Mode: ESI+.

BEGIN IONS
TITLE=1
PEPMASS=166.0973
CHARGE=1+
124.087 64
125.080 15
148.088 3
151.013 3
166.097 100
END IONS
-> C8H12N3O+; most likely C8H11N3O as [M+H]+. No structure assigned. Class: Organonitrogen compounds. tR 567 s.
Structure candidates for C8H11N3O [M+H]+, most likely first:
  0.05 N-(4,6-dimethylpyrimidin-2-yl)acetamide, CC(=O)Nc1nc(C)cc(C)n1
  0.05 N-(2,5-dimethylpyrimidin-4-yl)acetamide, CC(=O)Nc1nc(C)ncc1C (in silico)
  0.90 something else
Assigned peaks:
  124.087 C6H10N3+ loss of C2H2O
  148.088 C8H10N3+ loss of H2O
  166.097 precursor

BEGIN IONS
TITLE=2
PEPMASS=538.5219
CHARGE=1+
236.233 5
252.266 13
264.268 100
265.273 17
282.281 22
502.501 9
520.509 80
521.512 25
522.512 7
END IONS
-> Lipid: Cer 18:1;O2/16:0 (C34H67NO3, [M+H]+). Double-bond positions are not determined. tR 584 s.
Assigned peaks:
  264.268 C18H34N+
  282.281 C18H36NO+
  502.501 C34H64NO+ loss of 2 H2O
  520.509 C34H66NO2+ loss of H2O

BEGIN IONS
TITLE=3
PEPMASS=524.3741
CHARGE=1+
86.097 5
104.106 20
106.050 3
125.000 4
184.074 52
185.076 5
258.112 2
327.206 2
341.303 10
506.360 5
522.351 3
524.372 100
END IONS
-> lysophosphatidylcholine; LPC 18:0; C26H54NO7P; [M+H]+. tR 420 s.
Assigned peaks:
  86.097 C5H12N+
  104.106 C5H14NO+
  106.050 C3H8NO3+
  125.000 C2H6O4P+
  184.074 C5H15NO4P+
  341.303 C21H41O3+ loss of C5H14NO4P
  506.360 C26H53NO6P+ loss of H2O
  524.372 precursor

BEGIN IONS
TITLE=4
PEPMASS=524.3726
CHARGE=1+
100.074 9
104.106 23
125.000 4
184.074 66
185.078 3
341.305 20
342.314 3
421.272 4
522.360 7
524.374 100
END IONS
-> LPC 18:0, C26H54NO7P, [M+H]+; lysophosphatidylcholine by its class-specific fragments. Branching and the place of the chain on the backbone are not determined. tR 420 s.
Assigned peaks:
  100.074 C5H10NO+
  104.106 C5H14NO+
  125.000 C2H6O4P+
  184.074 C5H15NO4P+
  341.305 C21H41O3+ loss of C5H14NO4P
  342.314 C24H40N+ loss of C2H15O7P
  421.272 C21H42O6P+ loss of C5H13NO
  524.374 precursor

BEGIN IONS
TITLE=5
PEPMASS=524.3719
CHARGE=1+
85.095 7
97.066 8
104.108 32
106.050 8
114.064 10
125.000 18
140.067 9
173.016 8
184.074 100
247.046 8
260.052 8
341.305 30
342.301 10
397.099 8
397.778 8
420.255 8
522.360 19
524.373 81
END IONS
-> Level 3: LPC 18:0 | C26H54NO7P | [M+H]+. tR 418 s.
Assigned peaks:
  97.066 C6H9O+
  104.108 C5H14NO+
  106.050 C3H8NO3+
  125.000 C2H6O4P+
  184.074 C5H15NO4P+
  341.305 C21H41O3+ loss of C5H14NO4P
  342.301 C20H40NO3+ loss of C6H15O4P
  524.373 precursor

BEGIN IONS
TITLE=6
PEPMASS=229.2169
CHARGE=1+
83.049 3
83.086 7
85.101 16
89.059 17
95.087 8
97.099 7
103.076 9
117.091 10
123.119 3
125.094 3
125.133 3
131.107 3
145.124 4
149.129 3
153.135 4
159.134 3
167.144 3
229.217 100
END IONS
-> The ion is C14H29O2+. Class: Fatty Acyls. tR 409 s.
Assigned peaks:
  83.049 C5H7O+ loss of C9H22O
  83.086 C6H11+ loss of C8H18O2
  85.101 C6H13+ loss of C8H16O2
  95.087 C7H11+ loss of C7H18O2
  103.076 C5H11O2+ loss of C9H18
  117.091 C6H13O2+ loss of C8H16
  125.133 C9H17+ loss of C5H12O2
  131.107 C7H15O2+ loss of C7H14
  145.124 C8H17O2+ loss of C6H12
  167.144 C11H19O+ loss of C3H10O
  229.217 precursor

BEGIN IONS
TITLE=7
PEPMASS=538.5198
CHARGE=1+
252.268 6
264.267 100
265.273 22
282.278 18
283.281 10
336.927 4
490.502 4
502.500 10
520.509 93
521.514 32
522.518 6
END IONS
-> Level 3: Cer 18:1;O2/16:0 | C34H67NO3 | [M+H]+. Double-bond positions are not determined. tR 586 s.
Assigned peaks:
  252.268 C17H34N+
  264.267 C18H34N+
  282.278 C18H36NO+
  490.502 C33H64NO+ loss of CH4O2
  502.500 C34H64NO+ loss of 2 H2O
  520.509 C34H66NO2+ loss of H2O

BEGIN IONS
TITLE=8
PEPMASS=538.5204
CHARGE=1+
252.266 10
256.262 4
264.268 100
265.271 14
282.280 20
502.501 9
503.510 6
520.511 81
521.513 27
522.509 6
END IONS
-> Lipid: Cer 18:1;O2/16:0 (C34H67NO3, [M+H]+). Double-bond positions are not determined. tR 585 s.
Assigned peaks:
  256.262 C16H34NO+
  264.268 C18H34N+
  282.280 C18H36NO+
  502.501 C34H64NO+ loss of 2 H2O
  520.511 C34H66NO2+ loss of H2O

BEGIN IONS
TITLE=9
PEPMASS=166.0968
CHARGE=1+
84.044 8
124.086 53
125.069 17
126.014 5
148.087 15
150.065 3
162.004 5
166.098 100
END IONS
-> The ion is C8H12N3O+. tR 505 s.
Assigned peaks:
  84.044 C4H6NO+ loss of C4H6N2
  124.086 C6H10N3+ loss of C2H2O
  148.087 C8H10N3+ loss of H2O
  166.098 precursor

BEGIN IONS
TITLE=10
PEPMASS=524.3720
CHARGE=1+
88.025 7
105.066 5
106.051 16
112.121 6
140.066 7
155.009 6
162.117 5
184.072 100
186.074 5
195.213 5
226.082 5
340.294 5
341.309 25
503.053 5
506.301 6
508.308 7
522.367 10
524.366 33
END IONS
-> The ion is C26H55NO7P+. Class: Glycerophospholipids. tR 406 s.
Assigned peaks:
  106.051 C3H8NO3+
  184.072 C5H15NO4P+
  524.366 precursor

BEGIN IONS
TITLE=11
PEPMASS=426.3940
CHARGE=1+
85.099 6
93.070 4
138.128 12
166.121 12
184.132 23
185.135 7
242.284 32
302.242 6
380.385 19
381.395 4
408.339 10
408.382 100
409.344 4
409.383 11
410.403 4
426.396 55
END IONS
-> C26H52NO3+; most likely C26H51NO3 as [M+H]+. No structure assigned. Class: Fatty Acyls. tR 463 s.
Structure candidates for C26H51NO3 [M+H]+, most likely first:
  0.18 CCCCCCCCCCCCCCCCNC(=O)CCCCCCCCC(=O)O (in silico)
  0.82 something else
Assigned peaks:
  93.070 C7H9+
  138.128 C9H16N+
  166.121 C10H16NO+
  184.132 C10H18NO2+
  242.284 C16H36N+ loss of C10H16O3
  408.382 C26H50NO2+ loss of H2O
  426.396 precursor

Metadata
Organism: Homo sapiens
Mass spectrometer: impact
Extract: ethanol-water (9:1)
Material: feces
Clinical group: healthy
Time: day 0
Method: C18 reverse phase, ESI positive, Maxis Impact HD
Dataset: Malawi Legume Study
Tags: Stool, metabolomics
